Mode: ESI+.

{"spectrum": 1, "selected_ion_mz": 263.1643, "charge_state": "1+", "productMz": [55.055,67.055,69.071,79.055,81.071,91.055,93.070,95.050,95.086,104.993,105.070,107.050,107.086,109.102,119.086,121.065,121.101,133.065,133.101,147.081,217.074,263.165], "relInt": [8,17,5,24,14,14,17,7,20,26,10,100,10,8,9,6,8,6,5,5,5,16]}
Ion formula C16H23O3+; adduct and structure open. (p = 1.00). Energy setting: 27.5.
Peak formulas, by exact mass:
55.055 C4H7+
67.055 C5H7+
69.071 C5H9+
79.055 C6H7+
81.071 C6H9+
91.055 C7H7+
93.070 C7H9+
95.050 C6H7O+
95.086 C7H11+
105.070 C8H9+
107.050 C7H7O+
107.086 C8H11+
109.102 C8H13+
119.086 C9H11+
121.065 C8H9O+
121.101 C9H13+
133.065 C9H9O+
133.101 C10H13+
147.081 C10H11O+
263.165 C16H23O3+ precursor
Ranked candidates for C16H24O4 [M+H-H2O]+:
CC1CCCC=CC2CC(O)CC2C(O)C=CC(=O)O1 (0.17)
none of these (0.83)

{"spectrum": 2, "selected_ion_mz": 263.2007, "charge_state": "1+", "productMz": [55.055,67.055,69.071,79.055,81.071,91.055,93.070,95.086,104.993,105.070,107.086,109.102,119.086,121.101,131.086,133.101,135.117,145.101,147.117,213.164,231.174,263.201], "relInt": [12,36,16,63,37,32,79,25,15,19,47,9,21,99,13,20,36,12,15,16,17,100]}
Ion formula C17H27O2+; adduct and structure open. (p = 1.00). Energy setting: 27.5.
Peak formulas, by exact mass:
55.055 C4H7+
67.055 C5H7+
69.071 C5H9+
79.055 C6H7+
81.071 C6H9+
91.055 C7H7+
93.070 C7H9+
95.086 C7H11+
105.070 C8H9+
107.086 C8H11+
109.102 C8H13+
119.086 C9H11+
121.101 C9H13+
131.086 C10H11+
133.101 C10H13+
135.117 C10H15+
145.101 C11H13+
147.117 C11H15+
213.164 C16H21+ loss of CH6O2
231.174 C16H23O+ loss of CH4O
263.201 C17H27O2+ precursor

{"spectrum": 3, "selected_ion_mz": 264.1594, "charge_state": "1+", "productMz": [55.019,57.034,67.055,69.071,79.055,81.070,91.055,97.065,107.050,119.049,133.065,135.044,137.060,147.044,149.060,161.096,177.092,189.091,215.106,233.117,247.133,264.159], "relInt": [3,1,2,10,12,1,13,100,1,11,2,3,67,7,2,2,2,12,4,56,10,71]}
Ion formula C15H22NO3+; adduct and structure open. (p = 1.00). Energy setting: 27.5.
Peak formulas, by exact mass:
69.071 C5H9+
79.055 C6H7+
91.055 C7H7+
97.065 C6H9O+
119.049 C8H7O+
137.060 C8H9O2+
147.044 C9H7O2+
189.091 C12H13O2+ loss of C3H9NO
233.117 C14H17O3+ loss of CH5N
247.133 C15H19O3+ loss of NH3
264.159 C15H22NO3+ precursor

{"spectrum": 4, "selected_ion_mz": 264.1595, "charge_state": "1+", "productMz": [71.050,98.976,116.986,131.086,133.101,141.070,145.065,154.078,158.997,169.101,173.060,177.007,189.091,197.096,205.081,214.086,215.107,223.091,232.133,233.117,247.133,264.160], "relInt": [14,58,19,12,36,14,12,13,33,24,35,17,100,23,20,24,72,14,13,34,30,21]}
Ion formula C15H22NO3+; adduct and structure open. (p = 0.99). Energy setting: 27.5.
Peak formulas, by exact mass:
71.050 C4H7O+
131.086 C10H11+
133.101 C10H13+
141.070 C11H9+
145.065 C10H9O+
154.078 C12H10+•
169.101 C13H13+ loss of C2H9NO3
189.091 C12H13O2+ loss of C3H9NO
197.096 C14H13O+ loss of CH9NO2
215.107 C14H15O2+ loss of CH7NO
232.133 C14H18NO2+ loss of CH4O
233.117 C14H17O3+ loss of CH5N
247.133 C15H19O3+ loss of NH3
264.160 C15H22NO3+ precursor

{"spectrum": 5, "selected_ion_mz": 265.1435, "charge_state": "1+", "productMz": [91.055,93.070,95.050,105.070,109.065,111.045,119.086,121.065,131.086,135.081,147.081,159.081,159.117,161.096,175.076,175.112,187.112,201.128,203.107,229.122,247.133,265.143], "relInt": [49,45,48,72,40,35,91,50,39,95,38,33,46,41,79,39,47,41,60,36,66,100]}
Ion formula C15H21O4+; adduct and structure open. (p = 1.00). Energy setting: 27.5.
Peak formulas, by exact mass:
91.055 C7H7+
93.070 C7H9+
95.050 C6H7O+
105.070 C8H9+
109.065 C7H9O+
111.045 C6H7O2+
119.086 C9H11+
121.065 C8H9O+
131.086 C10H11+
135.081 C9H11O+
147.081 C10H11O+
159.081 C11H11O+
159.117 C12H15+
161.096 C11H13O+
175.076 C11H11O2+ loss of C4H10O2
175.112 C12H15O+ loss of C3H6O3
187.112 C13H15O+ loss of C2H6O3
201.128 C14H17O+ loss of CH2O2 + H2O
203.107 C13H15O2+ loss of C2H6O2
229.122 C15H17O2+ loss of 2 H2O
247.133 C15H19O3+ loss of H2O
265.143 C15H21O4+ precursor

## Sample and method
Source given for the study: Boehmeria nivea
Acquired on: Q Exactive
Study: Reference metabolome of Boehmeria nivea, several tissues, redundant spectra removed
